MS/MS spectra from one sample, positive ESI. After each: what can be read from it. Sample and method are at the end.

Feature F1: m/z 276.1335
99.0578/8% | 110.0688/13% | 130.0637/30% | 144.0841/13% | 146.0605/39% <C9H8NO+> | 159.0917/11% <C10H11N2+> | 168.0810/7% <C12H10N+> | 188.0714/100% <C11H10NO2+> | 205.0974/9% <C11H13N2O2+> | 218.1111/12%
Assignment: Likely formula C14H17N3O3 ([M+H]+, ion C14H18N3O3+). Likely class: Carboxylic acids and derivatives. Confidence 0.96. RT 97 s.
Structure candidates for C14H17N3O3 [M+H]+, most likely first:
- Alanyl-tryptophan, CC(N)C(=O)NC(Cc1c[nH]c2ccccc12)C(=O)O 43%
- CNCC(=O)NC(Cc1c[nH]c2ccccc12)C(=O)O 4%
- not listed 53%

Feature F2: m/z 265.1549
104.0534/4% | 112.0792/4% | 116.0713/6% <C5H10NO2+> | 120.0821/100% <C8H10N+> | 121.0839/15% | 132.0486/5% | 146.0589/4% | 149.0659/5% | 166.0872/17% <C9H12NO2+> | 190.9611/5%
Assignment: Likely formula C14H20N2O3 ([M+H]+, ion C14H21N2O3+). Confidence 0.94. RT 122 s.

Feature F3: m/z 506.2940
114.0948/12% | 126.0570/11% | 169.1332/21% <C9H17N2O+> | 188.0735/8% | 195.1143/23% <C10H15N2O2+> | 197.1292/34% <C10H17N2O2+> | 213.1227/100% | 214.1250/9% | 310.1754/47% | 407.2292/29% <C20H31N4O5+>
Assignment: Likely formula C25H39N5O6 ([M+H]+, ion C25H40N5O6+). Likely class: Polypeptides. Confidence 0.93. RT 137 s.
Structure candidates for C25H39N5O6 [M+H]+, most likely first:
- CC(C)C(N)C(=O)N1CCCC1C(=O)N1CCCC1C(=O)N1CCCC1C(=O)N1CCCC1C(=O)O (in silico) 20%
- not listed 80%

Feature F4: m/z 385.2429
110.0727/14% | 127.0880/11% <C6H11N2O+> | 129.1034/25% <C6H13N2O+> | 155.0822/36% <C7H11N2O2+> | 166.0892/6% | 183.1513/6% <C10H19N2O+> | 215.1385/18% <C10H19N2O3+> | 229.1538/100% <C11H21N2O3+> | 230.1575/13% | 286.1746/16% <C13H24N3O4+>
Assignment: Likely formula C18H32N4O5 ([M+H]+, ion C18H33N4O5+). Likely class: Polypeptides. Confidence 0.94. RT 167 s.
Structure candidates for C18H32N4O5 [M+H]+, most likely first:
- CCC(C)C(NC(=O)C1CCCN1C(=O)CNC(=O)C(N)C(C)C)C(=O)O (in silico) 9%
- CC(C)CC(NC(=O)C1CCCN1C(=O)CNC(=O)C(N)C(C)C)C(=O)O (in silico) 4%
- not listed 87%

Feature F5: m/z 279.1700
103.0576/14% | 110.0735/7% | 120.0818/100% <C8H10N+> | 121.0854/11% | 126.1270/5% <C8H16N+> | 130.0659/5% <C9H8N+> | 149.0609/5% <C9H9O2+> | 159.0955/6% | 175.1194/5% | 233.1353/5%
Assignment: Likely formula C15H22N2O3 ([M+H]+, ion C15H23N2O3+). Likely class: Carboxylic acids and derivatives. Confidence 0.94. RT 175 s.

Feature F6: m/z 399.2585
127.0883/44% <C6H11N2O+> | 155.0819/27% <C7H11N2O2+> | 156.0805/5% <C11H10N+> | 171.1087/4% | 183.1487/8% <C10H19N2O+> | 215.1374/5% | 229.1549/100% <C11H21N2O3+> | 230.1572/7% | 269.1493/5% <C13H21N2O4+> | 286.1751/23% <C13H24N3O4+>
Assignment: Likely formula C19H34N4O5 ([M+H]+, ion C19H35N4O5+). Likely class: Polypeptides. Confidence 0.94. RT 182 s.

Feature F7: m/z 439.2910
126.0564/4% <C6H8NO2+> | 129.1039/5% <C6H13N2O+> | 183.1511/20% <C10H19N2O+> | 195.1117/5% <C10H15N2O2+> | 211.1460/15% <C11H19N2O2+> | 229.1547/100% <C11H21N2O3+> | 230.1582/15% | 326.2077/50% <C16H28N3O4+> | 327.2111/8% | 437.2278/6%
Assignment: Likely formula C22H38N4O5 ([M+H]+, ion C22H39N4O5+). Likely class: Polypeptides. Confidence 0.95. RT 191 s.
Structure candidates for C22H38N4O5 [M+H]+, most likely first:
- CC(C)CC(N)C(=O)N1CCCC1C(=O)N1CCCC1C(=O)NC(CC(C)C)C(=O)O 9%
- CCC(C)C(N)C(=O)N1CCCC1C(=O)N1CCCC1C(=O)NC(CC(C)C)C(=O)O (in silico) 7%
- CCC(C)C(NC(=O)C1CCCN1C(=O)C1CCCN1C(=O)C(N)CC(C)C)C(=O)O (in silico) 4%
- CCC(C)C(N)C(=O)N1CCCC1C(=O)N1CCCC1C(=O)NC(C(=O)O)C(C)CC (in silico) 4%
- not listed 76%

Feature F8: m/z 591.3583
110.0676/10% | 133.0864/100% <C6H13O3+> | 136.0743/12% | 155.0818/13% | 177.1148/23% | 185.0917/9% | 215.1425/9% <C15H19O+> | 217.0768/8% | 247.1220/8% | 263.1366/11%
Assignment: The ion is C26H55O14+. Another ion of the same compound would help confirm this. Confidence 0.98. RT 193 s.

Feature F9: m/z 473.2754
98.0627/9% | 126.0580/9% | 183.1503/24% <C10H19N2O+> | 195.1118/12% <C10H15N2O2+> | 211.1436/22% <C11H19N2O2+> | 245.1214/6% | 263.1393/100% <C14H19N2O3+> | 264.1414/17% | 360.1902/51% <C19H26N3O4+> | 361.1944/14%
Assignment: Likely formula C25H36N4O5 ([M+H]+, ion C25H37N4O5+). Likely class: Polypeptides. Confidence 0.95. RT 200 s.
Structure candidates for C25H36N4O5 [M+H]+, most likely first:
- CCC(C)C(N)C(=O)N1CCCC1C(=O)N1CCCC1C(=O)NC(Cc1ccccc1)C(=O)O (in silico) 6%
- CC(C)CC(N)C(=O)N1CCCC1C(=O)N1CCCC1C(=O)NC(Cc1ccccc1)C(=O)O (in silico) 5%
- not listed 89%

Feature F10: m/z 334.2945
132.1029/11% <C6H14NO2+> | 162.1129/10% <C7H16NO3+> | 242.2478/100% <C15H32NO+> | 243.2487/18% | 254.2463/6% <C16H32NO+> | 286.2741/40% <C17H36NO2+> | 287.2848/5% | 316.2830/6% <C18H38NO3+> | 332.2766/5% | 334.2944/64% <C18H40NO4+ precursor>
Assignment: Likely formula C18H39NO4 ([M+H]+, ion C18H40NO4+). Confidence 0.83. RT 298 s.
Structure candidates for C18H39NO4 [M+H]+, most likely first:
- CCCCCCCCCCCC[N+]([O-])(CCO)CCOCCO (in silico) 12%
- 3-[2,3-dihydroxypropyl(dodecyl)amino]propane-1,2-diol, CCCCCCCCCCCCN(CC(O)CO)CC(O)CO 12%
- not listed 76%

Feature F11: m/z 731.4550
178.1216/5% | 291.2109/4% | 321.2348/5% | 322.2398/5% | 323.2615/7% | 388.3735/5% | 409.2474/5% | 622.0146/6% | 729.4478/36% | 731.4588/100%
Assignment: Unassigned. RT 319 s.

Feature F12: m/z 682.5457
133.0858/2% | 177.1129/1% | 339.3249/100% <C22H43O2+> | 340.3284/24% | 341.3316/3%
Assignment: Likely formula C36H72O10 ([M+NH4]+, ion C36H76NO10+). Confidence 0.96. RT 521 s.
Structure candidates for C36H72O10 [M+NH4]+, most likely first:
- CCCCCCCCCCCCCCCCCCCC(=O)OCCOCCOCCOCCOCCOCCOCCOCCO (in silico) 20%
- CCCCCCCCC=CCCCCCCCCOCCOCCOCCOCCOCCOCCOCCOCCOCCO 4%
- not listed 76%

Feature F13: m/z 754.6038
133.0863/3% | 177.1107/2% | 367.3554/100% <C24H47O2+> | 368.3599/25% | 369.3631/3%
Assignment: Likely formula C40H80O11 ([M+NH4]+, ion C40H84NO11+). Confidence 0.96. RT 548 s.
Structure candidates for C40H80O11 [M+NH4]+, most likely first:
- CCCCCCCCCCCCCCCCCCCCCC(=O)OCCOCCOCCOCCOCCOCCOCCOCCOCCO (in silico) 20%
- not listed 80%

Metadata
MS platform: maXis
Run type: blank
Dataset: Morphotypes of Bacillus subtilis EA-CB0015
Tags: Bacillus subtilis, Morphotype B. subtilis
